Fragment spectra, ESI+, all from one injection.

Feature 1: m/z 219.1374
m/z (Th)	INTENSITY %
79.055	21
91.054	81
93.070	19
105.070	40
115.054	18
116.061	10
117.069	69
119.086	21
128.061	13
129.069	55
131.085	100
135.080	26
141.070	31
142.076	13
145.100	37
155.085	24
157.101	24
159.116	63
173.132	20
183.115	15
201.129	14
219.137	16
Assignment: Level 3: related to the [M+H-H2O]+ ion of reynosin, C=C1C(=O)OC2C1CCC1(C)C(O)CCC(=C)C21, with -C (-12.0000 Da). 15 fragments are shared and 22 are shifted. That gives C14H19O2+. Treat the relationship as a lead only. RT = 5.7 min.
Annotated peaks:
219.137 C14H19O2+ precursor
183.115 C14H15+ loss of 2 H2O
173.132 C13H17+ loss of CH2O2
159.116 C12H15+ loss of C2H4O2
157.101 C12H13+ loss of C2H6O2
155.085 C12H11+ loss of C2H8O2
145.100 C11H13+ loss of C3H6O2
142.076 C11H10+•
141.070 C11H9+ loss of C3H10O2
135.080 C9H11O+ loss of C5H8O
131.085 C10H11+ loss of C4H8O2
129.069 C10H9+ loss of C4H10O2
128.061 C10H8+•
119.086 C9H11+
117.069 C9H9+
115.054 C9H7+
105.070 C8H9+
93.070 C7H9+
91.054 C7H7+
79.055 C6H7+

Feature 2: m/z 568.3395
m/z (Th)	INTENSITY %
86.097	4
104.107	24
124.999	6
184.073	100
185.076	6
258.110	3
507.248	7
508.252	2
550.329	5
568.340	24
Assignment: LPC 22:6, C30H50NO7P, [M+H]+; lysophosphatidylcholine by its class-specific fragments. RT = 6.8 min.
Annotated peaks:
568.340 C30H51NO7P+ precursor
550.329 C30H49NO6P+ loss of H2O
184.073 C5H15NO4P+
124.999 C2H6O4P+
104.107 C5H14NO+

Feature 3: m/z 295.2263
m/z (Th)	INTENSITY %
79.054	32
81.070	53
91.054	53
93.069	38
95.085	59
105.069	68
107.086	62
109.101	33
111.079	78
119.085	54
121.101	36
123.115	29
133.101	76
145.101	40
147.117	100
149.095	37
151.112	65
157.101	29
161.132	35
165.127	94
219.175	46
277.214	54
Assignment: Ion formula C18H31O3+; adduct and structure open. Confidence 1.00. RT = 5.4 min.
Annotated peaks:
277.214 C18H29O2+ loss of H2O
165.127 C11H17O+
161.132 C12H17+
157.101 C12H13+
151.112 C10H15O+
149.095 C10H13O+
147.117 C11H15+
145.101 C11H13+
133.101 C10H13+
121.101 C9H13+
119.085 C9H11+
111.079 C7H11O+
109.101 C8H13+
107.086 C8H11+
105.069 C8H9+
95.085 C7H11+
93.069 C7H9+
91.054 C7H7+
81.070 C6H9+
79.054 C6H7+

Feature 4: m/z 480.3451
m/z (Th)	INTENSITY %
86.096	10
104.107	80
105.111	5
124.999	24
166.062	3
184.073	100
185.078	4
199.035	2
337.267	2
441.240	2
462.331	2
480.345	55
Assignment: Ion formula C24H51NO6P+; adduct and structure open. Confidence 1.00. RT = 6.9 min.
Annotated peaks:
480.345 C24H51NO6P+ precursor
184.073 C5H15NO4P+
124.999 C2H6O4P+
104.107 C5H14NO+
86.096 C5H12N+

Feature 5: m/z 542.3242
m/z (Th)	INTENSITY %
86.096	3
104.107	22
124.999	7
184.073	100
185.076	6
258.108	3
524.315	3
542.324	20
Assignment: Fragments are those of a lysophosphatidylcholine. Mass fits LPC 20:5, C28H48NO7P, as [M+H]+. RT = 6.5 min.
Annotated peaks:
542.324 C28H49NO7P+ precursor
184.073 C5H15NO4P+
124.999 C2H6O4P+
104.107 C5H14NO+

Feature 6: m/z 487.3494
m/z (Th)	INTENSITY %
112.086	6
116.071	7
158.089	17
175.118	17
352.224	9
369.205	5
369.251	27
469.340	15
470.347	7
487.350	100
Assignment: C24H47N4O6+; most likely C24H46N4O6 as [M+H]+. No structure assigned. Confidence 0.94. RT = 4.5 min.
Annotated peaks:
487.350 C24H47N4O6+ precursor
470.347 C24H46N4O5+•
369.251 C23H33N2O2+
352.224 C20H32O5+•
175.118 C6H15N4O2+
116.071 C5H10NO2+
112.086 C5H10N3+

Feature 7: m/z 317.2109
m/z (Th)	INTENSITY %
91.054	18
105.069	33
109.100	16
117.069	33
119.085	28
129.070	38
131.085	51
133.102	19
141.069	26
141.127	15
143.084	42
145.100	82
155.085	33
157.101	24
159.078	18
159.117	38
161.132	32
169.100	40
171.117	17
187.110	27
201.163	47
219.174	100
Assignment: Ion formula C20H29O3+; adduct and structure open. Confidence 0.99. RT = 5.5 min.
Annotated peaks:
219.174 C15H23O+ loss of C5H6O2
201.163 C15H21+
171.117 C13H15+
169.100 C13H13+
161.132 C12H17+
159.117 C12H15+
157.101 C12H13+
155.085 C12H11+
145.100 C11H13+
143.084 C11H11+
141.127 C9H17O+
141.069 C11H9+
133.102 C10H13+
131.085 C10H11+
129.070 C10H9+
119.085 C9H11+
117.069 C9H9+
105.069 C8H9+
91.054 C7H7+

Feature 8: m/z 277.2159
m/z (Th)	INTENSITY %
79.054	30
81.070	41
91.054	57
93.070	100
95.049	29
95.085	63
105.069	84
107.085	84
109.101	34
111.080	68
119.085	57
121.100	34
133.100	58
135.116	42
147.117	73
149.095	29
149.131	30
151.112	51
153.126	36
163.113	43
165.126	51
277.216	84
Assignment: Ion formula C18H29O2+; adduct and structure open. Confidence 1.00. Possibly an in-source product of scan 3. RT = 5.4 min.
Annotated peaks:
277.216 C18H29O2+ precursor
165.126 C11H17O+
153.126 C10H17O+
151.112 C10H15O+
149.095 C10H13O+
147.117 C11H15+
135.116 C10H15+
133.100 C10H13+
121.100 C9H13+
119.085 C9H11+
111.080 C7H11O+
109.101 C8H13+
107.085 C8H11+
105.069 C8H9+
95.085 C7H11+
95.049 C6H7O+
93.070 C7H9+
91.054 C7H7+
81.070 C6H9+
79.054 C6H7+

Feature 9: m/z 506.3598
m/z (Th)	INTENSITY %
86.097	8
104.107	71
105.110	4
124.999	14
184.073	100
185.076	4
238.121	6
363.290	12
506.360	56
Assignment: Lipid LPC O-18:2 (C26H52NO6P, [M+H]+); chains and positions are not fixed. Confidence 0.93. RT = 6.9 min.
Annotated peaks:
506.360 C26H53NO6P+ precursor
184.073 C5H15NO4P+
124.999 C2H6O4P+
104.107 C5H14NO+
86.097 C5H12N+

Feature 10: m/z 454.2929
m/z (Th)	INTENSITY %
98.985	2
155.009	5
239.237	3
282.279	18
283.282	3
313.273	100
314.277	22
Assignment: lysophosphatidylethanolamine; LPE 16:0; C21H44NO7P; [M+H]+. RT = 7.0 min.
Annotated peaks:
313.273 C19H37O3+
282.279 C18H36NO+
155.009 C3H8O5P+

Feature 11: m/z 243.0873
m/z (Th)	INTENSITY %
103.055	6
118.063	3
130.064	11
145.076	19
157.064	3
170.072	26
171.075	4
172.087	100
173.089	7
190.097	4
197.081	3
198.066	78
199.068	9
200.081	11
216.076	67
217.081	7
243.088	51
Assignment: Level 2: lumichrome | C12H10N4O2 | [M+H]+ | Cc1cc2nc3[nH]c(=O)[nH]c(=O)c3nc2cc1C. RT = 4.0 min.
Annotated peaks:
243.088 C12H11N4O2+ precursor
216.076 C11H10N3O2+ loss of HCN
200.081 C11H10N3O+ loss of HNCO
198.066 C11H8N3O+ loss of CH3NO
197.081 C11H9N4+ loss of CH2O2
172.087 C10H10N3+ loss of C2HNO2
145.076 C9H9N2+ loss of C3H2N2O2
130.064 C9H8N+

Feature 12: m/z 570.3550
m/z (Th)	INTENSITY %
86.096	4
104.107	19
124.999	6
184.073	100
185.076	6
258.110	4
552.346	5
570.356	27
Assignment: LPC 22:5, C30H52NO7P, [M+H]+; lysophosphatidylcholine by its class-specific fragments. RT = 7.0 min.
Annotated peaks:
570.356 C30H53NO7P+ precursor
184.073 C5H15NO4P+
124.999 C2H6O4P+
104.107 C5H14NO+

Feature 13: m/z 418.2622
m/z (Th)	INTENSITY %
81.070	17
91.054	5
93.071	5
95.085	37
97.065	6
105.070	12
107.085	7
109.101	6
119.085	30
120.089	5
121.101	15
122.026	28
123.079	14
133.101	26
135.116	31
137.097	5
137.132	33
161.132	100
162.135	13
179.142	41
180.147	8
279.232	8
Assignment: C21H40NO5S+; most likely C21H39NO5S as [M+H]+. No structure assigned. Confidence 0.96. RT = 5.3 min.
Annotated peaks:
279.232 C18H31O2+
179.142 C12H19O+
161.132 C12H17+
137.132 C10H17+
135.116 C10H15+
133.101 C10H13+
123.079 C8H11O+
122.026 C3H8NO2S+
121.101 C9H13+
119.085 C9H11+
109.101 C8H13+
107.085 C8H11+
105.070 C8H9+
97.065 C6H9O+
95.085 C7H11+
93.071 C7H9+
91.054 C7H7+
81.070 C6H9+

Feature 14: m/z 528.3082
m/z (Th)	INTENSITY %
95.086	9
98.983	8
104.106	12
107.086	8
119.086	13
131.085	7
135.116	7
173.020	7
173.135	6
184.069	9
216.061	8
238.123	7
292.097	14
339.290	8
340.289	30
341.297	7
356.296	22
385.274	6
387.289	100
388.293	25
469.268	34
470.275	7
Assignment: Ion formula C27H47NO7P+; adduct and structure open. Confidence 1.00. RT = 6.9 min.
Annotated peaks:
469.268 C25H42O6P+ loss of C2H5NO
387.289 C25H39O3+
385.274 C25H37O3+
339.290 C21H39O3+
173.020 C3H10O6P+
135.116 C10H15+
131.085 C10H11+
119.086 C9H11+
107.086 C8H11+
104.106 C5H14NO+
98.983 H4O4P+

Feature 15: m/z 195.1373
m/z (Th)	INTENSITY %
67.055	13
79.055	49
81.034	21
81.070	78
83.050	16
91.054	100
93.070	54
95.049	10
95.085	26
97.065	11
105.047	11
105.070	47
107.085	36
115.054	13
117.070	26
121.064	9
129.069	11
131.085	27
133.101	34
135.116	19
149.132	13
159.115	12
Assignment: Ion formula C12H19O2+; adduct and structure open. Confidence 1.00. RT = 5.4 min.
Annotated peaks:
149.132 C11H17+ loss of CH2O2
135.116 C10H15+ loss of C2H4O2
133.101 C10H13+ loss of C2H6O2
131.085 C10H11+ loss of C2H8O2
129.069 C10H9+ loss of C2H10O2
121.064 C8H9O+ loss of C4H10O
117.070 C9H9+ loss of C3H10O2
115.054 C9H7+ loss of C3H12O2
107.085 C8H11+ loss of C4H8O2
105.070 C8H9+ loss of C4H10O2
97.065 C6H9O+ loss of C6H10O
95.085 C7H11+
95.049 C6H7O+
93.070 C7H9+
91.054 C7H7+
83.050 C5H7O+
81.070 C6H9+
81.034 C5H5O+
79.055 C6H7+

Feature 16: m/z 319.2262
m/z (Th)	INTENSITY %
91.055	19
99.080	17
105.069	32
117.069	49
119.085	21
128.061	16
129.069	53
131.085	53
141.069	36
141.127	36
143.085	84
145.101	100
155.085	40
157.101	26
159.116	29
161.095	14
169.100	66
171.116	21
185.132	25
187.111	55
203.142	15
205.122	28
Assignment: Ion formula C20H31O3+; adduct and structure open. Confidence 1.00. RT = 5.7 min.
Annotated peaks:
205.122 C13H17O2+
203.142 C14H19O+
187.111 C13H15O+
185.132 C14H17+
171.116 C13H15+
169.100 C13H13+
161.095 C11H13O+
159.116 C12H15+
157.101 C12H13+
155.085 C12H11+
145.101 C11H13+
143.085 C11H11+
141.127 C9H17O+
141.069 C11H9+
131.085 C10H11+
129.069 C10H9+
128.061 C10H8+•
119.085 C9H11+
117.069 C9H9+
105.069 C8H9+
99.080 C6H11O+
91.055 C7H7+
Ranked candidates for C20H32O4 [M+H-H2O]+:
CCCCCC(=O)CC1C(O)CC2CC(=CCCCC(=O)O)CC21 (7%)
Prostaglandin F2-alpha 1,15-lactone, CCCCCC1C=CC2C(O)CC(O)C2CC=CCCCC(=O)O1 (4%)
other (89%)

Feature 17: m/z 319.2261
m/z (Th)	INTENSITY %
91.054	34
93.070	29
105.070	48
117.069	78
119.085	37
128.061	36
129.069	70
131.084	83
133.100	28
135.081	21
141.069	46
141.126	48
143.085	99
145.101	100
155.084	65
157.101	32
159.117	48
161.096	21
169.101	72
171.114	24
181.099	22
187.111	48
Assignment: Ion formula C20H31O3+; adduct and structure open. Confidence 1.00. RT = 6.6 min.
Annotated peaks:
187.111 C13H15O+
169.101 C13H13+
161.096 C11H13O+
159.117 C12H15+
157.101 C12H13+
155.084 C12H11+
145.101 C11H13+
143.085 C11H11+
141.126 C9H17O+
141.069 C11H9+
135.081 C9H11O+
133.100 C10H13+
131.084 C10H11+
129.069 C10H9+
128.061 C10H8+•
119.085 C9H11+
117.069 C9H9+
105.070 C8H9+
93.070 C7H9+
91.054 C7H7+

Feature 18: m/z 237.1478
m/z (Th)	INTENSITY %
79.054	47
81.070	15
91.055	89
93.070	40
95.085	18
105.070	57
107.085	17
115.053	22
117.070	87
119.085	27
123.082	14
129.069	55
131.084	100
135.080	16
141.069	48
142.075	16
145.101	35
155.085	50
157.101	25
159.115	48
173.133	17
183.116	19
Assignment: Ion formula C14H21O3+; adduct and structure open. Confidence 1.00. RT = 5.7 min.
Annotated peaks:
183.116 C14H15+ loss of 3 H2O
173.133 C13H17+ loss of CH2O2 + H2O
157.101 C12H13+ loss of C2H8O3
155.085 C12H11+ loss of C2H10O3
145.101 C11H13+ loss of C3H8O3
141.069 C11H9+ loss of C3H12O3
135.080 C9H11O+
131.084 C10H11+
129.069 C10H9+
119.085 C9H11+
117.070 C9H9+
115.053 C9H7+
107.085 C8H11+
105.070 C8H9+
95.085 C7H11+
93.070 C7H9+
91.055 C7H7+
81.070 C6H9+
79.054 C6H7+

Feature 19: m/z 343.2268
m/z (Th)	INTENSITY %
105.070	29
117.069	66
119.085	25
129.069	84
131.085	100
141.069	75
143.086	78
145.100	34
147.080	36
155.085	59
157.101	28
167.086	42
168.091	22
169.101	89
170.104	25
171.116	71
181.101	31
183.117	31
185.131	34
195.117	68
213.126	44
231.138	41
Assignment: Ion formula C22H31O3+; adduct and structure open. Confidence 1.00. RT = 5.9 min.
Annotated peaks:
231.138 C15H19O2+
213.126 C15H17O+
195.117 C15H15+
185.131 C14H17+
183.117 C14H15+
181.101 C14H13+
171.116 C13H15+
169.101 C13H13+
157.101 C12H13+
155.085 C12H11+
147.080 C10H11O+
145.100 C11H13+
143.086 C11H11+
141.069 C11H9+
131.085 C10H11+
129.069 C10H9+
119.085 C9H11+
117.069 C9H9+
105.070 C8H9+

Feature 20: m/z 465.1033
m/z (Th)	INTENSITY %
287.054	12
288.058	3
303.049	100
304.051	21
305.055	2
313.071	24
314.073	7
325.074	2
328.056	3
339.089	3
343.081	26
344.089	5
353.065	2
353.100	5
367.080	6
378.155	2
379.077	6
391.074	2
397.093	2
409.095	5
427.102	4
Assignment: Ion formula C21H21O12+; adduct and structure open. Confidence 1.00. RT = 3.9 min.
Annotated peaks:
367.080 C20H15O7+ loss of CH6O5
353.100 C20H17O6+
343.081 C18H15O7+
313.071 C17H13O6+
303.049 C15H11O7+
287.054 C15H11O6+

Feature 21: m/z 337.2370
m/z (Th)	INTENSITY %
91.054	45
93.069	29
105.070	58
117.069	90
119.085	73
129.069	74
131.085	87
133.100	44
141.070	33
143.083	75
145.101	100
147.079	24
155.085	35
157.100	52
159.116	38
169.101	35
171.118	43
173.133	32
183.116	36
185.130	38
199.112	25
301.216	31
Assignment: Ion formula C20H33O4+; adduct and structure open. Confidence 1.00. RT = 5.8 min.
Annotated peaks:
301.216 C20H29O2+ loss of 2 H2O
183.116 C14H15+
173.133 C13H17+
169.101 C13H13+
159.116 C12H15+
157.100 C12H13+
155.085 C12H11+
145.101 C11H13+
141.070 C11H9+
133.100 C10H13+
131.085 C10H11+
129.069 C10H9+
119.085 C9H11+
117.069 C9H9+
105.070 C8H9+
93.069 C7H9+
91.054 C7H7+

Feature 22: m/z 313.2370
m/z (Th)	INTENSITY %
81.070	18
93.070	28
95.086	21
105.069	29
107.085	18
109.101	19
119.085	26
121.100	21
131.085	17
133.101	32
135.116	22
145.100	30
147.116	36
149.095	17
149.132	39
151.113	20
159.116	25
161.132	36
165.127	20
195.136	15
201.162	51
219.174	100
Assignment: Ion formula C18H33O4+; adduct and structure open. Confidence 0.93. RT = 5.5 min.
Annotated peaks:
219.174 C15H23O+ loss of C3H10O3
201.162 C15H21+
165.127 C11H17O+
161.132 C12H17+
159.116 C12H15+
149.132 C11H17+
149.095 C10H13O+
147.116 C11H15+
145.100 C11H13+
135.116 C10H15+
133.101 C10H13+
131.085 C10H11+
121.100 C9H13+
119.085 C9H11+
109.101 C8H13+
107.085 C8H11+
105.069 C8H9+
95.086 C7H11+
93.070 C7H9+
81.070 C6H9+

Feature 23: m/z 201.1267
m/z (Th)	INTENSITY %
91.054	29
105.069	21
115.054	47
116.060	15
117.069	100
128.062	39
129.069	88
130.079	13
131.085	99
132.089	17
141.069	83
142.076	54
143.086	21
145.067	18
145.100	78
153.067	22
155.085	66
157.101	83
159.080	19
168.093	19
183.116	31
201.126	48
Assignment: Ion formula C14H17O+; adduct and structure open. Confidence 0.99. RT = 5.7 min.
Annotated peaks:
201.126 C14H17O+ precursor
183.116 C14H15+ loss of H2O
168.093 C13H12+•
159.080 C11H11O+ loss of C3H6
157.101 C12H13+ loss of C2H4O
155.085 C12H11+ loss of C2H6O
145.100 C11H13+ loss of C3H4O
143.086 C11H11+ loss of C3H6O
141.069 C11H9+ loss of C3H8O
131.085 C10H11+ loss of C4H6O
129.069 C10H9+ loss of C4H8O
128.062 C10H8+•
117.069 C9H9+ loss of C5H8O
115.054 C9H7+ loss of C5H10O
105.069 C8H9+ loss of C6H8O
91.054 C7H7+

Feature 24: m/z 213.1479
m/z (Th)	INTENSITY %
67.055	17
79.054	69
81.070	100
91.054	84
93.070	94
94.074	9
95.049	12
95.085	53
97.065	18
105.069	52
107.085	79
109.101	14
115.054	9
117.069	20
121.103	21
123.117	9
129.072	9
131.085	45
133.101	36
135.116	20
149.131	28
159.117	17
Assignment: Ion formula C12H21O3+; adduct and structure open. Confidence 1.00. RT = 5.4 min.
Annotated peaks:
159.117 C12H15+ loss of 3 H2O
135.116 C10H15+ loss of C2H6O3
133.101 C10H13+ loss of C2H8O3
131.085 C10H11+ loss of C2H10O3
123.117 C9H15+ loss of C3H6O3
117.069 C9H9+ loss of C3H12O3
115.054 C9H7+ loss of C3H14O3
109.101 C8H13+
107.085 C8H11+
105.069 C8H9+
97.065 C6H9O+
95.085 C7H11+
95.049 C6H7O+
93.070 C7H9+
91.054 C7H7+
81.070 C6H9+
79.054 C6H7+
Ranked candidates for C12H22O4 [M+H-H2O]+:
Dodecanedioic acid, O=C(O)CCCCCCCCCCC(=O)O (13%)
other (87%)

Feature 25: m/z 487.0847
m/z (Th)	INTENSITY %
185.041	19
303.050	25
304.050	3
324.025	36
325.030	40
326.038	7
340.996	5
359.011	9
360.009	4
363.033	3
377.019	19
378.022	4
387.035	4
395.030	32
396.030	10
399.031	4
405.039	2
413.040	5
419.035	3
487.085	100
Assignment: Hyperoside, O=c1c(OC2OC(CO)C(O)C(O)C2O)c(-c2ccc(O)c(O)c2)oc2cc(O)cc(O)c12 or a close isomer (C21H20O12, [M+Na]+). Confidence 0.94. RT = 3.8 min.
Annotated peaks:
487.085 C21H20NaO12+ precursor
399.031 C17H12NaO10+ loss of C4H8O2
387.035 C18H11O10+
363.033 C16H11O10+
326.038 C15H11NaO7+•
325.030 C15H10NaO7+
303.050 C15H11O7+
185.041 C6H10NaO5+
Ranked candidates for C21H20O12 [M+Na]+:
Hyperoside, O=c1c(OC2OC(CO)C(O)C(O)C2O)c(-c2ccc(O)c(O)c2)oc2cc(O)cc(O)c12 (41%)
Spiraeoside, O=c1c(O)c(-c2ccc(OC3OC(CO)C(O)C(O)C3O)c(O)c2)oc2cc(O)cc(O)c12 (4%)
other (55%)

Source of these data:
Source given for the study: food metagenome
Mass spectrometer: maXis
Study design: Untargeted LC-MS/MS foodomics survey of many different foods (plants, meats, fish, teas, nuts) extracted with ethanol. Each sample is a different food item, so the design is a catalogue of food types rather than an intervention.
Extract: ethanol
Food type: Lizard
Method: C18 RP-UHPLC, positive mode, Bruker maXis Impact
Setting: food
Material: lizard
Data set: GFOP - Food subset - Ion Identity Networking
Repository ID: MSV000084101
